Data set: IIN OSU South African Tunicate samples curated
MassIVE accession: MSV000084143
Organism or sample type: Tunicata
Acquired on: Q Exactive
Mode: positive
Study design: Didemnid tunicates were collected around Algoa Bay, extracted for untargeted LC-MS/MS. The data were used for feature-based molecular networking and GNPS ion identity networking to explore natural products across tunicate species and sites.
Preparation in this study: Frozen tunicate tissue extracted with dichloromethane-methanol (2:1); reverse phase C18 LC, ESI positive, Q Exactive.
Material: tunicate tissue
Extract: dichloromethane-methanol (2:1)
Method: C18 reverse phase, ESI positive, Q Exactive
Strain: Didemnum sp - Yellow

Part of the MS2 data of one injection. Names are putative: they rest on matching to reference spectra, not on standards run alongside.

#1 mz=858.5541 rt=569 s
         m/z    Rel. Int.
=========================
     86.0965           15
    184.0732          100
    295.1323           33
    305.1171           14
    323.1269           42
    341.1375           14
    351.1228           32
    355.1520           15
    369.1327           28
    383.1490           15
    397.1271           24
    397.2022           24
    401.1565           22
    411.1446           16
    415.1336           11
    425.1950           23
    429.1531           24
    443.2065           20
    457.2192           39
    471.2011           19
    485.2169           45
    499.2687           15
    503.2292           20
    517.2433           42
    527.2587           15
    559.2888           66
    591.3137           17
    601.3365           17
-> No confident match or formula.

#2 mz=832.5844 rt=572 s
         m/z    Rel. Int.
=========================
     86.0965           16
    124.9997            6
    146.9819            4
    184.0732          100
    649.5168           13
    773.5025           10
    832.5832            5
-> Likely formula C48H82NO8P ([M+H]+, ion C48H83NO8P+). Likely class: Glycerophospholipids. Estimated probability 0.96.
Peak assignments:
- 86.0965 C5H12N+
- 124.9997 C2H6O4P+
- 832.5832 C48H83NO8P+ precursor

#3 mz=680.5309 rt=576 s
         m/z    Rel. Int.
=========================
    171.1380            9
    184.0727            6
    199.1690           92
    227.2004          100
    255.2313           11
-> Likely formula C36H70O10 ([M+NH4]+, ion C36H74NO10+). Likely class: Fatty Acyls. Estimated probability 0.97.
Ranked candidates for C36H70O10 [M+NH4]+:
- CCCCCCCCCCCC(=O)OCCOCCOCCOCCOCCOCCOCCOC(=O)CCCCCCCCC, p=0.50
- CCCCCCCCCCCCCC(=O)OCCOCCOCCOCCOCCOCCOCCOC(=O)CCCCCCC (in silico), p=0.06
- not listed, p=0.44
Peak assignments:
- 171.1380 C10H19O2+
- 199.1690 C12H23O2+
- 227.2004 C14H27O2+
- 255.2313 C16H31O2+

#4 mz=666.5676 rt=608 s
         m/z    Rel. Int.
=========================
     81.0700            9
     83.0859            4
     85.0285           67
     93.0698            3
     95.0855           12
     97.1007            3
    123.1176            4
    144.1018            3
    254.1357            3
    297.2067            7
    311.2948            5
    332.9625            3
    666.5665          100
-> Precursor ion composition C40H76NO6+; no structure assigned.
Peak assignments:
- 81.0700 C6H9+
- 83.0859 C6H11+
- 85.0285 C4H5O2+
- 93.0698 C7H9+
- 95.0855 C7H11+
- 97.1007 C7H13+
- 123.1176 C9H15+
- 297.2067 C17H29O4+
- 311.2948 C20H39O2+
- 666.5665 C40H76NO6+ precursor

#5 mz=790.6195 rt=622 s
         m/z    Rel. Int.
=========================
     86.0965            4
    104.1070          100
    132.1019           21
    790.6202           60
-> Composition C47H84NO8+; not identified further. Likely class: Glycerolipids. Estimated probability 0.96.
Peak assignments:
- 104.1070 C5H14NO+
- 132.1019 C6H14NO2+
- 790.6202 C47H84NO8+ precursor

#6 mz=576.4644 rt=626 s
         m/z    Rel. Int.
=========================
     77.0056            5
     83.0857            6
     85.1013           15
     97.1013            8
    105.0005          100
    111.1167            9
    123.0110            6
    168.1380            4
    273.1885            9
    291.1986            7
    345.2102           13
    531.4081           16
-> Likely formula C32H62O5S ([M+NH4]+, ion C32H66NO5S+). Likely class: Carboxylic acids and derivatives. Estimated probability 0.95.
Peak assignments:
- 77.0056 C2H5OS+
- 83.0857 C6H11+
- 85.1013 C6H13+
- 97.1013 C7H13+
- 105.0005 C3H5O2S+
- 111.1167 C8H15+
- 123.0110 C3H7O3S+
- 273.1885 C15H29O2S+
- 291.1986 C15H31O3S+
- 531.4081 C30H59O5S+ (loss of C2H7N)

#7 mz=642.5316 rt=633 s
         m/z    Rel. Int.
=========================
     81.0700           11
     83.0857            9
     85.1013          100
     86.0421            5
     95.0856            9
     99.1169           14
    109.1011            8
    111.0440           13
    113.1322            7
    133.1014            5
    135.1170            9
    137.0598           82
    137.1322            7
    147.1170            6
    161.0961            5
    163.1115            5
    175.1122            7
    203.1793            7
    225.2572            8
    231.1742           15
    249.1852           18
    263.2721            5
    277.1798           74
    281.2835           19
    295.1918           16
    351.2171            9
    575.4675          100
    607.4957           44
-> Likely formula C37H68O7 ([M+NH4]+, ion C37H72NO7+). Estimated probability 0.91.
Peak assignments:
- 81.0700 C6H9+
- 83.0857 C6H11+
- 85.1013 C6H13+
- 95.0856 C7H11+
- 99.1169 C7H15+
- 109.1011 C8H13+
- 111.0440 C6H7O2+
- 113.1322 C8H17+
- 133.1014 C10H13+
- 135.1170 C10H15+
- 137.0598 C8H9O2+
- 137.1322 C10H17+
- 147.1170 C11H15+
- 161.0961 C11H13O+
- 163.1115 C11H15O+
- 175.1122 C12H15O+
- 203.1793 C15H23+
- 225.2572 C16H33+
- 231.1742 C16H23O+
- 249.1852 C16H25O2+
- 277.1798 C17H25O3+
- 281.2835 C19H37O+
- 295.1918 C17H27O4+
- 351.2171 C20H31O5+
- 575.4675 C36H63O5+ (loss of CH9NO2)
- 607.4957 C37H67O6+ (loss of H2O + NH3)

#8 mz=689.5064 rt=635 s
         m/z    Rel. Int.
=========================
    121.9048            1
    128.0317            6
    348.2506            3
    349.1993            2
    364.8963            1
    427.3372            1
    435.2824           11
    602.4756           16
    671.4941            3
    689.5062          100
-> Not annotated.

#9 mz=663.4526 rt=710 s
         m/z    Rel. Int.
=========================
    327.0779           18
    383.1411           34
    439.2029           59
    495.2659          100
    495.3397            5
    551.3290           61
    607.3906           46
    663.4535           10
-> Tris(2,4-di-tert-butylphenyl)phosphate, C42H63O4P, [M+H]+, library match (level 2). SMILES O(c1ccc(C(C)(C)C)cc1C(C)(C)C)P(=O)(Oc1ccc(C(C)(C)C)cc1C(C)(C)C)Oc1ccc(C(C)(C)C)cc1C(C)(C)C. Class: Organic acids and derivatives / Organic phosphoric acids and derivatives.
Peak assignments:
- 383.1411 C22H24O4P+
- 439.2029 C26H32O4P+
- 495.2659 C30H40O4P+ (loss of C12H24)
- 551.3290 C34H48O4P+ (loss of C8H16)
- 607.3906 C38H56O4P+ (loss of C4H8)
- 663.4535 C42H64O4P+ precursor

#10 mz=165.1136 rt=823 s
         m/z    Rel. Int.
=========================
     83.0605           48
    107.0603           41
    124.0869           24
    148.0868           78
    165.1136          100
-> Composition C8H13N4+; not identified further. Estimated probability 1.00.
Peak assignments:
- 83.0605 C4H7N2+ (loss of C4H6N2)
- 107.0603 C6H7N2+ (loss of C2H6N2)
- 124.0869 C6H10N3+ (loss of C2H3N)
- 148.0868 C8H10N3+ (loss of NH3)
- 165.1136 C8H13N4+ precursor

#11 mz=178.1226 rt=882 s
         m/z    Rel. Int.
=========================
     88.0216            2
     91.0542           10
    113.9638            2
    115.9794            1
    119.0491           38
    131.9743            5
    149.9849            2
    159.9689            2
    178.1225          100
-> Composition C11H16NO+; not identified further. Estimated probability 1.00.
Ranked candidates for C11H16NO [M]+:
- [(E)-2-(4-hydroxyphenyl)ethenyl]-trimethylazanium, C[N+](C)(C)C=Cc1ccc(O)cc1, p=0.12
- trimethyl(phenacyl)azanium, C[N+](C)(C)CC(=O)c1ccccc1, p=0.10
- trimethyl-(4-methylbenzoyl)azanium, Cc1ccc(C(=O)[N+](C)(C)C)cc1, p=0.06
- (2-formylphenyl)methyl-trimethylazanium, C[N+](C)(C)Cc1ccccc1C=O, p=0.05
- not listed, p=0.67
Peak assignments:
- 91.0542 C7H7+ (loss of C4H9NO)
- 119.0491 C8H7O+ (loss of C3H9N)
- 178.1225 C11H16NO+ precursor
